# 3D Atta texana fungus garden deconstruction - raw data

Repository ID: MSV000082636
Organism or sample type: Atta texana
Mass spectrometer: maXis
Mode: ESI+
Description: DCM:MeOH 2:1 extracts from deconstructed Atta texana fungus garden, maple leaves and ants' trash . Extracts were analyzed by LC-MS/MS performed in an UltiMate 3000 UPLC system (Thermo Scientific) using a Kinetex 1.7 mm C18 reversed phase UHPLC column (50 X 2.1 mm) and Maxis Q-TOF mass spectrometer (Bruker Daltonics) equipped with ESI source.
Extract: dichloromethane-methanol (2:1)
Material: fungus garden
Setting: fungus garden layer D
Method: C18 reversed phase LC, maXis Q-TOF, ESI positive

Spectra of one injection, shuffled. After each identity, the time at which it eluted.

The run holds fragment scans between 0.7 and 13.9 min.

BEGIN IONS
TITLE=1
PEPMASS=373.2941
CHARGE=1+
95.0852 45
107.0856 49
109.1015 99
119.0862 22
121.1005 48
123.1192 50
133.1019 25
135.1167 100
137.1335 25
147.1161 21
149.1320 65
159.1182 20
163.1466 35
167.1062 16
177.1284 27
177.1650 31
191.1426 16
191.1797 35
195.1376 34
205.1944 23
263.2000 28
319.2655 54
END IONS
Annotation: Fragment formulas: 195.1376 C12H19O2+, 191.1797 C14H23+, 149.1320 C11H17+, 109.1015 C8H13+, 107.0856 C8H11+, 95.0852 C7H11+. Ion C21H41O5+, likely [M+H]+ of C21H40O5; structure open. Estimated probability 0.93. Retention time: 4.1 min.

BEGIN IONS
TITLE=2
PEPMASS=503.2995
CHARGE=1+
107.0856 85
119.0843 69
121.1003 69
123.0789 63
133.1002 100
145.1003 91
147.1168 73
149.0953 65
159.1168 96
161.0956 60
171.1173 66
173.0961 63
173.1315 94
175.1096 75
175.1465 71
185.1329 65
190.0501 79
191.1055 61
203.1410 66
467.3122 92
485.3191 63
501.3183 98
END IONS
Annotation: Assigned ions: 173.1315 C13H17+, 159.1168 C12H15+. Ion formula C29H43O7+; adduct and structure open. Estimated probability 0.92. Retention time: 4.4 min.

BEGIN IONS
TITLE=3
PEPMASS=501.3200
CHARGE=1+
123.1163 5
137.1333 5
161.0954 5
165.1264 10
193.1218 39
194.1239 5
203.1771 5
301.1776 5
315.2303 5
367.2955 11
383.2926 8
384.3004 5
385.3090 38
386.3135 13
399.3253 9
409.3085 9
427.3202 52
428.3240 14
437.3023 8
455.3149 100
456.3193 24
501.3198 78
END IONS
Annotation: Ion C30H45O6+, likely [M+H]+ of C30H44O6; structure open. Estimated probability 0.98. Retention time: 5.6 min.

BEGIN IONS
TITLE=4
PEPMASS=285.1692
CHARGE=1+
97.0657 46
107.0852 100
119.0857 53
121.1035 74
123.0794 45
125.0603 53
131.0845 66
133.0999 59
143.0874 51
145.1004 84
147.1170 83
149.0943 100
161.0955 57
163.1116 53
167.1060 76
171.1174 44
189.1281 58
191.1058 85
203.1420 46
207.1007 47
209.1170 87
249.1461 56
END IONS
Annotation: Main product ions: 209.1170 C12H17O3+, 191.1058 C12H15O2+, 107.0852 C8H11+. Ion formula C15H25O5+; adduct and structure open. Estimated probability 0.99. Retention time: 3.2 min.

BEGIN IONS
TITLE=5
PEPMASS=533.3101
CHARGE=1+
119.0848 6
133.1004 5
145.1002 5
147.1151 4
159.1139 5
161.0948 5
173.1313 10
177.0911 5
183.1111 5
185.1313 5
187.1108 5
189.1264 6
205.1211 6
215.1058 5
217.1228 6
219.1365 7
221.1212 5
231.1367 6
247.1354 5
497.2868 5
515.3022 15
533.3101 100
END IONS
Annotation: Fragment formulas: 515.3022 C30H43O7+, 205.1211 C13H17O2+, 173.1313 C13H17+. Ion formula C30H45O8+; adduct and structure open. Estimated probability 0.97. Retention time: 3.7 min.

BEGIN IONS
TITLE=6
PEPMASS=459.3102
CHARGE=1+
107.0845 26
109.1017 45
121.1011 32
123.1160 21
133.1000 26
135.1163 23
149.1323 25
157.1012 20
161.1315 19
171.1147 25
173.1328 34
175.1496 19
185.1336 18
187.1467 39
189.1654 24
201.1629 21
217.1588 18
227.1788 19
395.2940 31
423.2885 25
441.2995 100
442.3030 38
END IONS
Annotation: Ion formula C28H43O5+; adduct and structure open. Estimated probability 0.97. Retention time: 5.4 min.

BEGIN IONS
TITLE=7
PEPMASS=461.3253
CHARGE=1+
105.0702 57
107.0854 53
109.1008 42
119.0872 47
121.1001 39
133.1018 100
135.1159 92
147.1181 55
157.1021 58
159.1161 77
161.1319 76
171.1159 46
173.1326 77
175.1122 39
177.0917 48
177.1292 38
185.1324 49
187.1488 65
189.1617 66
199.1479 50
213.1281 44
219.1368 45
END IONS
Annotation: Fragments: 187.1488 C14H19+, 173.1326 C13H17+, 161.1319 C12H17+, 159.1161 C12H15+, 107.0854 C8H11+, 105.0702 C8H9+. Ion formula C28H45O5+; adduct and structure open. Estimated probability 0.97. Retention time: 4.8 min.

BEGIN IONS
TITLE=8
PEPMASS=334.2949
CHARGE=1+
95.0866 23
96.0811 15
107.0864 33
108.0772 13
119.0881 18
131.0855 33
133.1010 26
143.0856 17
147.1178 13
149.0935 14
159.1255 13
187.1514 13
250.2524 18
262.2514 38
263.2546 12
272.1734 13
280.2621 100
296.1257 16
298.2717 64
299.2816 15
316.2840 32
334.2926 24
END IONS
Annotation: Ion formula C18H40NO4+; adduct and structure open. Estimated probability 0.94. Retention time: 4.2 min.

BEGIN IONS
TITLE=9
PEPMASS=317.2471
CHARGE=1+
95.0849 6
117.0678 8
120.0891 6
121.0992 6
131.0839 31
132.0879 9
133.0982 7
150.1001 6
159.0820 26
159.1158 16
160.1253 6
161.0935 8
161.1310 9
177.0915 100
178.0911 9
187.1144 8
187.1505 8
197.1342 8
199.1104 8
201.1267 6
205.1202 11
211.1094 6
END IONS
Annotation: Ion formula C21H33O2+; adduct and structure open. Estimated probability 0.98. Retention time: 4.8 min.
Structure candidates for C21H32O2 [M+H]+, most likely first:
  Norboletone, CCC1(O)CCC2C3CCC4=CC(=O)CCC4C3CCC21CC 10%
  COc1c(C(C)C)cc2c(c1OC)C1CCCC(C)(C)C1CC2 5%
  11-Hydroxy-12-methoxyabietatriene, COc1c(C(C)C)cc2c(c1O)C1(C)CCCC(C)(C)C1CC2 4%
  other 81%

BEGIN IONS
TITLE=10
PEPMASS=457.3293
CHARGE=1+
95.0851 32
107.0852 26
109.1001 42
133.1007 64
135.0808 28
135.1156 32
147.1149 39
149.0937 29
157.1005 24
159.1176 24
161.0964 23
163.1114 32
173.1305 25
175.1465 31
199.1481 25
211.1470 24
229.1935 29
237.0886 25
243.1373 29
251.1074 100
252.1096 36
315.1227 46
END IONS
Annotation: Peaks explained: 251.1074 C17H15O2+, 243.1373 C16H19O2+, 163.1114 C11H15O+, 135.0808 C9H11O+, 107.0852 C8H11+, 95.0851 C7H11+. Ion formula C29H45O4+; adduct and structure open. Estimated probability 0.91. Retention time: 5.3 min.

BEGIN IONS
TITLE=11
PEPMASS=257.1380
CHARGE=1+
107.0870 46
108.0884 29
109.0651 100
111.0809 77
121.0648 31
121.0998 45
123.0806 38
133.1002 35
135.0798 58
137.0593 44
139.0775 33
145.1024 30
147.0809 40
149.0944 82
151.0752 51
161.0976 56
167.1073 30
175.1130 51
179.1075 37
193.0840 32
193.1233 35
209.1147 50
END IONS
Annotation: Ion formula C13H21O5+; adduct and structure open. Estimated probability 0.97. Retention time: 2.3 min.

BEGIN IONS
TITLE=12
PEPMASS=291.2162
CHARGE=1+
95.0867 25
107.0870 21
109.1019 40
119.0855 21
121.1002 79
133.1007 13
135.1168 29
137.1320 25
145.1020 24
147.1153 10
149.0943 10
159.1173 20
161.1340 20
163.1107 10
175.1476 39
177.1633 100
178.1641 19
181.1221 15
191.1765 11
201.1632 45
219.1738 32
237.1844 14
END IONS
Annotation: Ion C15H31O5+, likely [M+H]+ of C15H30O5; structure open. Estimated probability 0.96. Retention time: 3.3 min.
